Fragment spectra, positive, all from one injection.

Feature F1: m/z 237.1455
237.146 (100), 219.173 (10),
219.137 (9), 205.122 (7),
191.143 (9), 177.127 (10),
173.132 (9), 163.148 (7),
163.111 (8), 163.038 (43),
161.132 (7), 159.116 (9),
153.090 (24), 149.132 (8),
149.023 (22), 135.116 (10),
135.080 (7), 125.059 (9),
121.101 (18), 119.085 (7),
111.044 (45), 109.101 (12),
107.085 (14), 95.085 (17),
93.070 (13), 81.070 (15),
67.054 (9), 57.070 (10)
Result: Composition C12H22NaO3+; not identified further. (p = 0.91). tR 9.6 min.
Peak assignments: 57.070 C4H9+; 67.054 C5H7+; 81.070 C6H9+; 93.070 C7H9+; 95.085 C7H11+; 107.085 C8H11+; 109.101 C8H13+; 111.044 C6H7O2+; 119.085 C9H11+; 121.101 C9H13+; 125.059 C7H9O2+; 135.080 C9H11O+; 135.116 C10H15+; 149.132 C11H17+; 153.090 C9H13O2+; 159.116 C12H15+; 161.132 C12H17+; 163.111 C11H15O+; 163.148 C12H19+; 177.127 C12H17O+; 237.146 precursor

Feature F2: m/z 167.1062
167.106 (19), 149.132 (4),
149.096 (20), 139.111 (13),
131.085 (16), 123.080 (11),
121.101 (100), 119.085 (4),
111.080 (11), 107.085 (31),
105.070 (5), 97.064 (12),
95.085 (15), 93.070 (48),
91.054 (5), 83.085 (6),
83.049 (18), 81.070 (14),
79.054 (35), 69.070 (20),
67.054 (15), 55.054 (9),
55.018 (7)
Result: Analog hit: FA 9:2 | [M+H]+ | delta +12.0000 | +C. That gives C10H14O2 ([M+H]+). Treat the relationship as a lead only. tR 9.7 min.
Peak assignments: 55.054 C4H7+; 67.054 C5H7+; 69.070 C5H9+; 79.054 C6H7+; 81.070 C6H9+; 83.049 C5H7O+; 83.085 C6H11+; 91.054 C7H7+; 93.070 C7H9+; 95.085 C7H11+; 97.064 C6H9O+; 105.070 C8H9+; 107.085 C8H11+; 111.080 C7H11O+; 119.085 C9H11+; 121.101 C9H13+; 123.080 C8H11O+; 131.085 C10H11+; 149.096 C10H13O+; 167.106 precursor

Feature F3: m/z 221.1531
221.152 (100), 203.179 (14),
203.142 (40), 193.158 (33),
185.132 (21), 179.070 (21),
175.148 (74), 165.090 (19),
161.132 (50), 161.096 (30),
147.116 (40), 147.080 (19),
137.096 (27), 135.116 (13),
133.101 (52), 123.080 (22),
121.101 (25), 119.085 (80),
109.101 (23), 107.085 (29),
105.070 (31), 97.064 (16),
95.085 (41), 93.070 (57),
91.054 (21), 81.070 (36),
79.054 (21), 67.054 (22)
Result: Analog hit: 5-hydroxyculmorin | CC1(C)C(O)CCC2(C)C3C(O)CC2(C)C(O)C31 | [M+H-2H2O]+ | delta +1.9793 | +O -CH2. That gives C14H21O2+. The link is tentative. tR 9.8 min.
Peak assignments: 67.054 C5H7+; 79.054 C6H7+; 81.070 C6H9+; 91.054 C7H7+; 93.070 C7H9+; 95.085 C7H11+; 97.064 C6H9O+; 105.070 C8H9+; 107.085 C8H11+; 109.101 C8H13+; 119.085 C9H11+; 121.101 C9H13+; 123.080 C8H11O+; 133.101 C10H13+; 135.116 C10H15+; 137.096 C9H13O+; 147.080 C10H11O+; 147.116 C11H15+; 161.096 C11H13O+; 161.132 C12H17+; 165.090 C10H13O2+; 175.148 C13H19+; 193.158 C13H21O+; 203.142 C14H19O+; 221.152 precursor

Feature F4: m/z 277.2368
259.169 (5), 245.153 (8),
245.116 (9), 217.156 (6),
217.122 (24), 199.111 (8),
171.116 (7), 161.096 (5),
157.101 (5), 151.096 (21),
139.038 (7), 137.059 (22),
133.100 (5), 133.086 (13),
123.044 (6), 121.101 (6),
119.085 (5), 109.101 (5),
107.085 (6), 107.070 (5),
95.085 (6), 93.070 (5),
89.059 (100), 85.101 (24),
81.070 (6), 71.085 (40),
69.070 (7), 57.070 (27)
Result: C15H33O4+; most likely C15H32O4 as [M+H]+. No structure assigned. Likely class: Organooxygen compounds. (p = 0.97). tR 9.8 min.
Ranked candidates for C15H32O4 [M+H]+: 2-[2-(2-nonoxyethoxy)ethoxy]ethanol, CCCCCCCCCOCCOCCOCCO (0.52); none of these (0.48)
Peak assignments: 57.070 C4H9+; 69.070 C5H9+; 71.085 C5H11+; 81.070 C6H9+; 85.101 C6H13+; 93.070 C7H9+; 95.085 C7H11+; 107.070 C4H11O3+; 107.085 C8H11+; 109.101 C8H13+; 119.085 C9H11+; 121.101 C9H13+; 133.100 C10H13+; 151.096 C6H15O4+

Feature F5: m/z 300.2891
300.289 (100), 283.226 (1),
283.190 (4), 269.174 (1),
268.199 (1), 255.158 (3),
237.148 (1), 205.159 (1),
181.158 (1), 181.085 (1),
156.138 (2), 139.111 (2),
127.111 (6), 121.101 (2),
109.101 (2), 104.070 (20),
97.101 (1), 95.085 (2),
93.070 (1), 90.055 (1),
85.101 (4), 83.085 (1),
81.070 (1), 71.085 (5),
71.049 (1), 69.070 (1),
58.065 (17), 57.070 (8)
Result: Composition C18H38NO2+; not identified further. (p = 1.00). tR 9.9 min.
Peak assignments: 57.070 C4H9+; 58.065 C3H8N+; 69.070 C5H9+; 71.049 C4H7O+; 71.085 C5H11+; 81.070 C6H9+; 83.085 C6H11+; 85.101 C6H13+; 90.055 C3H8NO2+; 93.070 C7H9+; 95.085 C7H11+; 97.101 C7H13+; 104.070 C4H10NO2+; 109.101 C8H13+; 121.101 C9H13+; 127.111 C8H15O+; 139.111 C9H15O+; 156.138 C9H18NO+; 300.289 precursor

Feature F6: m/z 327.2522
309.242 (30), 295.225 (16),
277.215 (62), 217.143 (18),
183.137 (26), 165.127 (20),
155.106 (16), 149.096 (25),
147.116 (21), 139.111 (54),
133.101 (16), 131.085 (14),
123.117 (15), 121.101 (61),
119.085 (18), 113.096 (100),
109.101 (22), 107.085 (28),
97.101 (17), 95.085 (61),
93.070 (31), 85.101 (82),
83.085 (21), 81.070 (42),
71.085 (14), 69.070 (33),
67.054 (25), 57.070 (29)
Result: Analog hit: FA 18:2;O | [M+H]+ | delta +30.0106 | +CH2O. Likely C19H34O4, observed as [M+H]+. The scaffold is a hypothesis. tR 9.9 min.
Peak assignments: 57.070 C4H9+; 67.054 C5H7+; 69.070 C5H9+; 71.085 C5H11+; 81.070 C6H9+; 83.085 C6H11+; 85.101 C6H13+; 93.070 C7H9+; 95.085 C7H11+; 97.101 C7H13+; 107.085 C8H11+; 109.101 C8H13+; 113.096 C7H13O+; 119.085 C9H11+; 121.101 C9H13+; 123.117 C9H15+; 131.085 C10H11+; 133.101 C10H13+; 139.111 C9H15O+; 147.116 C11H15+; 149.096 C10H13O+; 155.106 C9H15O2+; 165.127 C11H17O+; 183.137 C11H19O2+; 309.242 C19H33O3+

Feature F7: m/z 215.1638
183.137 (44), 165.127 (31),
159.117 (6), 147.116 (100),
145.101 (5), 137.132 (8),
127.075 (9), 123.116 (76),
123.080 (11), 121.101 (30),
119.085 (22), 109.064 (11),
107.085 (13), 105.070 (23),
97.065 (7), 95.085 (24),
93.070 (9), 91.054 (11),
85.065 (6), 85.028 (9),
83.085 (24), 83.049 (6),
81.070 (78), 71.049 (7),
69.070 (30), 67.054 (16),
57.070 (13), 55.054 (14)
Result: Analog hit: FA 12:2;O2 | [M+H]+ | delta -13.9793 | +H2 -O. Formula C12H22O3, [M+H]+. Reads as a carbonyl reduced to CH2. Treat the relationship as a lead only. tR 10.0 min.
Peak assignments: 55.054 C4H7+; 57.070 C4H9+; 67.054 C5H7+; 69.070 C5H9+; 71.049 C4H7O+; 81.070 C6H9+; 83.049 C5H7O+; 83.085 C6H11+; 85.065 C5H9O+; 91.054 C7H7+; 93.070 C7H9+; 95.085 C7H11+; 97.065 C6H9O+; 105.070 C8H9+; 107.085 C8H11+; 109.064 C7H9O+; 119.085 C9H11+; 121.101 C9H13+; 123.116 C9H15+; 127.075 C7H11O2+; 137.132 C10H17+; 147.116 C11H15+; 165.127 C11H17O+; 183.137 C11H19O2+

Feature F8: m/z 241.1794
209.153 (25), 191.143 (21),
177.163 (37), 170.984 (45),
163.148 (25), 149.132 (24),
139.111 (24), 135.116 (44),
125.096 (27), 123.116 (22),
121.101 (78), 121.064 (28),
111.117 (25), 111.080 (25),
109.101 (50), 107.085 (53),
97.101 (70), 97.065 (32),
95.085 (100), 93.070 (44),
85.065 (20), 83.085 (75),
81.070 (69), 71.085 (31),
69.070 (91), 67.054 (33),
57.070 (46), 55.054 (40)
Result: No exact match. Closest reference: FA 18:2;O ([M+H]+ 297.2424), shifted by -56.0626 (-C4H8). So [M+H]+ of C14H24O3. Probably C4H8 fewer (shorter chain); the site is not known. The formula is firmer than the structure. tR 10.1 min.
Peak assignments: 55.054 C4H7+; 57.070 C4H9+; 67.054 C5H7+; 69.070 C5H9+; 71.085 C5H11+; 81.070 C6H9+; 83.085 C6H11+; 85.065 C5H9O+; 93.070 C7H9+; 95.085 C7H11+; 97.065 C6H9O+; 97.101 C7H13+; 107.085 C8H11+; 109.101 C8H13+; 111.080 C7H11O+; 111.117 C8H15+; 121.101 C9H13+; 123.116 C9H15+; 125.096 C8H13O+; 135.116 C10H15+; 139.111 C9H15O+; 149.132 C11H17+; 163.148 C12H19+

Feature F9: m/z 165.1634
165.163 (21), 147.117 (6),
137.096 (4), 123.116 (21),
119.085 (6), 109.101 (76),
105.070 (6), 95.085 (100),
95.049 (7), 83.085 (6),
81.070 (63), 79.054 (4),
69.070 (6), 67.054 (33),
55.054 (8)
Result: Composition C12H21+; not identified further. (p = 1.00). tR 10.2 min.
Peak assignments: 55.054 C4H7+; 67.054 C5H7+; 69.070 C5H9+; 79.054 C6H7+; 81.070 C6H9+; 83.085 C6H11+; 95.085 C7H11+; 109.101 C8H13+; 123.116 C9H15+; 165.163 precursor

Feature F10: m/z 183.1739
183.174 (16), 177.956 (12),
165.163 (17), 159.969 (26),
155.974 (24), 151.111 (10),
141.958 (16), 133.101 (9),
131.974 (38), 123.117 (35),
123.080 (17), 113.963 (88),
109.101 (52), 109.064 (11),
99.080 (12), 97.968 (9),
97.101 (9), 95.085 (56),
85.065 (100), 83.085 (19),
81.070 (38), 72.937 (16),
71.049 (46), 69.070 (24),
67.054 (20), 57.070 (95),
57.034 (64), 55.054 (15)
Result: Composition C12H23O+; not identified further. (p = 0.94). tR 10.3 min.
Peak assignments: 55.054 C4H7+; 57.034 C3H5O+; 57.070 C4H9+; 67.054 C5H7+; 69.070 C5H9+; 71.049 C4H7O+; 81.070 C6H9+; 83.085 C6H11+; 85.065 C5H9O+; 95.085 C7H11+; 97.101 C7H13+; 99.080 C6H11O+; 109.101 C8H13+; 123.117 C9H15+; 165.163 C12H21+; 183.174 precursor

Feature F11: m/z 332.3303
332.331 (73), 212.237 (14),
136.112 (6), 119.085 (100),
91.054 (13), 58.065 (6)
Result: Composition C23H42N+; not identified further. Likely class: Benzene and substituted derivatives. (p = 1.00). tR 10.4 min.
Peak assignments: 58.065 C3H8N+; 91.054 C7H7+; 119.085 C9H11+; 136.112 C9H14N+; 212.237 C14H30N+; 332.331 precursor

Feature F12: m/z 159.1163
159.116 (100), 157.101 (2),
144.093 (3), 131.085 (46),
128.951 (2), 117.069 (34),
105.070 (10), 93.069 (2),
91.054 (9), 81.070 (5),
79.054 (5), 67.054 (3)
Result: Composition C12H15+; not identified further. (p = 1.00). tR 10.4 min.
Peak assignments: 67.054 C5H7+; 79.054 C6H7+; 81.070 C6H9+; 91.054 C7H7+; 93.069 C7H9+; 105.070 C8H9+; 117.069 C9H9+; 131.085 C10H11+; 159.116 precursor

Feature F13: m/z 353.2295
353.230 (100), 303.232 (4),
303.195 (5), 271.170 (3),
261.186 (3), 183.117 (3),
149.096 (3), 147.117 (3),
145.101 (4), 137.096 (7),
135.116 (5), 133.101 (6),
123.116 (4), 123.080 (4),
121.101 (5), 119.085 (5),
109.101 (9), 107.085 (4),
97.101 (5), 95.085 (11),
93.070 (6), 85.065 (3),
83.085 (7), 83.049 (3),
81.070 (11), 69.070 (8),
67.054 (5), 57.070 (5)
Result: C18H34NaO5+; most likely C18H34O5 as [M+Na]+. No structure assigned. This ion alone may not settle the call. (p = 0.91). tR 10.5 min.
Peak assignments: 57.070 C4H9+; 67.054 C5H7+; 69.070 C5H9+; 81.070 C6H9+; 83.049 C5H7O+; 83.085 C6H11+; 85.065 C5H9O+; 93.070 C7H9+; 95.085 C7H11+; 97.101 C7H13+; 107.085 C8H11+; 109.101 C8H13+; 119.085 C9H11+; 121.101 C9H13+; 123.080 C8H11O+; 123.116 C9H15+; 133.101 C10H13+; 135.116 C10H15+; 137.096 C9H13O+; 145.101 C11H13+; 147.117 C11H15+; 149.096 C10H13O+; 183.117 C14H15+; 353.230 precursor

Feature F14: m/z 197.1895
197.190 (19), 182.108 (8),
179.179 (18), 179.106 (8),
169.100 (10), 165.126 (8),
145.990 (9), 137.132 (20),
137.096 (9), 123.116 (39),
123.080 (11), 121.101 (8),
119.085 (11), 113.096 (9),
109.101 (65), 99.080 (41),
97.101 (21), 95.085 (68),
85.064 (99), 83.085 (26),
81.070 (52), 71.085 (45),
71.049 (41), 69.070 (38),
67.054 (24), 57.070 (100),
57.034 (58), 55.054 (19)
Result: Composition C13H25O+; not identified further. (p = 0.99). tR 10.6 min.
Peak assignments: 55.054 C4H7+; 57.034 C3H5O+; 57.070 C4H9+; 67.054 C5H7+; 69.070 C5H9+; 71.049 C4H7O+; 71.085 C5H11+; 81.070 C6H9+; 83.085 C6H11+; 85.064 C5H9O+; 95.085 C7H11+; 97.101 C7H13+; 99.080 C6H11O+; 109.101 C8H13+; 113.096 C7H13O+; 123.116 C9H15+; 137.132 C10H17+; 179.179 C13H23+; 197.190 precursor

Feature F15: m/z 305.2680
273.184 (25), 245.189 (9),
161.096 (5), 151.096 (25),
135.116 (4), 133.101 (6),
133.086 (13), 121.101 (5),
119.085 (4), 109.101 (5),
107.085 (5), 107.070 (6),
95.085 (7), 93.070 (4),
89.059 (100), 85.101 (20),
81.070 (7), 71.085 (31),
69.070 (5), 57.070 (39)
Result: Composition C17H37O4+; not identified further. Likely class: Organooxygen compounds. (p = 1.00). tR 10.7 min.
Peak assignments: 57.070 C4H9+; 69.070 C5H9+; 71.085 C5H11+; 81.070 C6H9+; 85.101 C6H13+; 93.070 C7H9+; 95.085 C7H11+; 107.070 C4H11O3+; 107.085 C8H11+; 109.101 C8H13+; 119.085 C9H11+; 121.101 C9H13+; 133.101 C10H13+; 135.116 C10H15+; 151.096 C6H15O4+

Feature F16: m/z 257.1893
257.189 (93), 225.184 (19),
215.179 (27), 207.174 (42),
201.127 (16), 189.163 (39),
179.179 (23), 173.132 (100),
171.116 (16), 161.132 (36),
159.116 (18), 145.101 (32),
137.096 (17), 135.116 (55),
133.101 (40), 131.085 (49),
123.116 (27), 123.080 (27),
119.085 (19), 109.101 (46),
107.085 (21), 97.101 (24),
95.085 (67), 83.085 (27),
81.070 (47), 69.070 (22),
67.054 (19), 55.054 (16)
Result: Composition C18H25O+; not identified further. (p = 1.00). tR 10.8 min.
Peak assignments: 55.054 C4H7+; 67.054 C5H7+; 69.070 C5H9+; 81.070 C6H9+; 83.085 C6H11+; 95.085 C7H11+; 97.101 C7H13+; 107.085 C8H11+; 109.101 C8H13+; 119.085 C9H11+; 123.080 C8H11O+; 123.116 C9H15+; 131.085 C10H11+; 133.101 C10H13+; 135.116 C10H15+; 137.096 C9H13O+; 145.101 C11H13+; 159.116 C12H15+; 161.132 C12H17+; 171.116 C13H15+; 173.132 C13H17+; 189.163 C14H21+; 201.127 C14H17O+; 207.174 C14H23O+; 215.179 C16H23+; 257.189 precursor

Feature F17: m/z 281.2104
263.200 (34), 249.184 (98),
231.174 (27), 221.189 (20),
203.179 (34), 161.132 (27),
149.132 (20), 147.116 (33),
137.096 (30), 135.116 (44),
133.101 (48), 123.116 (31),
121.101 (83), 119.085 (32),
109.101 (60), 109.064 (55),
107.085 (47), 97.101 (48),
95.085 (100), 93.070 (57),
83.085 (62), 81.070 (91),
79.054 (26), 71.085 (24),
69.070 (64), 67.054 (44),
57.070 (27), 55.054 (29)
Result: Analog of FA 18:2;O; mass difference -16.0313, -CH4. Likely C17H28O3, observed as [M+H]+. The link is tentative. tR 10.8 min.
Peak assignments: 55.054 C4H7+; 57.070 C4H9+; 67.054 C5H7+; 69.070 C5H9+; 71.085 C5H11+; 79.054 C6H7+; 81.070 C6H9+; 83.085 C6H11+; 93.070 C7H9+; 95.085 C7H11+; 97.101 C7H13+; 107.085 C8H11+; 109.064 C7H9O+; 109.101 C8H13+; 119.085 C9H11+; 121.101 C9H13+; 123.116 C9H15+; 133.101 C10H13+; 135.116 C10H15+; 137.096 C9H13O+; 147.116 C11H15+; 149.132 C11H17+; 161.132 C12H17+; 263.200 C17H27O2+

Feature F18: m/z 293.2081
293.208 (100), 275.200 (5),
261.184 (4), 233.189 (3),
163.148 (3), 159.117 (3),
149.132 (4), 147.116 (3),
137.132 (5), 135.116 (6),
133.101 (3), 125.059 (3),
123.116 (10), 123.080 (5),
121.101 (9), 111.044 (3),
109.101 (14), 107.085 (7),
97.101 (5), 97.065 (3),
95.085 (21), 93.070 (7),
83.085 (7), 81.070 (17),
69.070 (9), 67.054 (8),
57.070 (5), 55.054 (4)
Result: Composition C16H30NaO3+; not identified further. This ion alone may not settle the call. (p = 0.91). tR 10.8 min.
Peak assignments: 55.054 C4H7+; 57.070 C4H9+; 67.054 C5H7+; 69.070 C5H9+; 81.070 C6H9+; 83.085 C6H11+; 93.070 C7H9+; 95.085 C7H11+; 97.065 C6H9O+; 97.101 C7H13+; 107.085 C8H11+; 109.101 C8H13+; 111.044 C6H7O2+; 121.101 C9H13+; 123.080 C8H11O+; 123.116 C9H15+; 125.059 C7H9O2+; 133.101 C10H13+; 135.116 C10H15+; 137.132 C10H17+; 147.116 C11H15+; 149.132 C11H17+; 159.117 C12H15+; 163.148 C12H19+; 233.189 C16H25O+; 293.208 precursor

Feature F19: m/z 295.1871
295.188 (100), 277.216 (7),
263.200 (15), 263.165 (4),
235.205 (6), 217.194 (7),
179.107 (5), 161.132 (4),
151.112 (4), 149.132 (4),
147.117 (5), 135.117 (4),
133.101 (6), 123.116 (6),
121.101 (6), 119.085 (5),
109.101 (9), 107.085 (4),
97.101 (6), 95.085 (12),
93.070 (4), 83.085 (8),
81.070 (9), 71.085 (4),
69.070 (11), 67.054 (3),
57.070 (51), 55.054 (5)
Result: Composition C15H28NaO4+; not identified further. This ion alone may not settle the call. (p = 0.91). tR 10.8 min.
Peak assignments: 55.054 C4H7+; 57.070 C4H9+; 67.054 C5H7+; 69.070 C5H9+; 71.085 C5H11+; 81.070 C6H9+; 83.085 C6H11+; 93.070 C7H9+; 95.085 C7H11+; 97.101 C7H13+; 107.085 C8H11+; 109.101 C8H13+; 119.085 C9H11+; 121.101 C9H13+; 123.116 C9H15+; 133.101 C10H13+; 135.117 C10H15+; 147.117 C11H15+; 149.132 C11H17+; 151.112 C10H15O+; 161.132 C12H17+; 295.188 precursor

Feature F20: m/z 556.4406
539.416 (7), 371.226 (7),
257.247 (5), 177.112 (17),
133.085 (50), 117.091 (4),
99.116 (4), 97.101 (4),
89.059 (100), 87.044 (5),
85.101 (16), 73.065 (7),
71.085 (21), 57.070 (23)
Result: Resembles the [M+NH4]+ spectrum of Polidocanol (CCCCCCCCCCCCOCCOCCOCCOCCOCCOCCOCCOCCOCCO, m/z 600.4681); the precursor differs by -C2H4O. Ion C28H62NO9+, neutral C28H58O9. The scaffold is a hypothesis. tR 10.9 min.
Peak assignments: 57.070 C4H9+; 71.085 C5H11+; 73.065 C4H9O+; 85.101 C6H13+; 87.044 C4H7O2+; 89.059 C4H9O2+; 97.101 C7H13+; 99.116 C7H15+; 117.091 C6H13O2+; 133.085 C6H13O3+; 177.112 C8H17O4+; 257.247 C16H33O2+; 371.226 C16H35O9+; 539.416 C28H59O9+

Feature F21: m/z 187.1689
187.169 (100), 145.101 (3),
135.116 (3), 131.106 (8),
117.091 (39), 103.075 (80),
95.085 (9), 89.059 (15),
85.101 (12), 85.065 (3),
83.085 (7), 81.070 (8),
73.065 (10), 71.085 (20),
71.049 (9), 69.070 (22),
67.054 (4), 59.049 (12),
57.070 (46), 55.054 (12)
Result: C11H23O2+; most likely C11H22O2 as [M+H]+. No structure assigned. (p = 0.98). tR 11.0 min.
Ranked candidates for C11H22O2 [M+H]+: Methyl decanoate, CCCCCCCCCC(=O)OC (0.16); Undecanoic acid, CCCCCCCCCCC(=O)O (0.10); none of these (0.74)
Peak assignments: 55.054 C4H7+; 57.070 C4H9+; 59.049 C3H7O+; 67.054 C5H7+; 69.070 C5H9+; 71.049 C4H7O+; 71.085 C5H11+; 73.065 C4H9O+; 81.070 C6H9+; 83.085 C6H11+; 85.065 C5H9O+; 85.101 C6H13+; 95.085 C7H11+; 103.075 C5H11O2+; 117.091 C6H13O2+; 131.106 C7H15O2+; 135.116 C10H15+; 187.169 precursor

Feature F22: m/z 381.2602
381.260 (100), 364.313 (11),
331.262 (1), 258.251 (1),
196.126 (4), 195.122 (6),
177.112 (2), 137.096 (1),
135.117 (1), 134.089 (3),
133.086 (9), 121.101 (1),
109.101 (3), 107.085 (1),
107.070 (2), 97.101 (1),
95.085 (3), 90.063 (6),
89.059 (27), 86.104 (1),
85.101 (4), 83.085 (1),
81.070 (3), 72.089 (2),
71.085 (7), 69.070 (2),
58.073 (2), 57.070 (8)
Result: C20H38NaO5+; most likely C20H38O5 as [M+Na]+. No structure assigned. (p = 0.95). tR 11.1 min.
Peak assignments: 57.070 C4H9+; 69.070 C5H9+; 71.085 C5H11+; 81.070 C6H9+; 83.085 C6H11+; 85.101 C6H13+; 95.085 C7H11+; 97.101 C7H13+; 107.070 C4H11O3+; 107.085 C8H11+; 109.101 C8H13+; 121.101 C9H13+; 135.117 C10H15+; 137.096 C9H13O+; 195.122 C8H19O5+; 381.260 precursor

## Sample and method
Source given for the study: environmental samples
Method: laboratory 16
Material: algae extract 5% in marine DOM
Extract: PPL solid-phase extraction
Data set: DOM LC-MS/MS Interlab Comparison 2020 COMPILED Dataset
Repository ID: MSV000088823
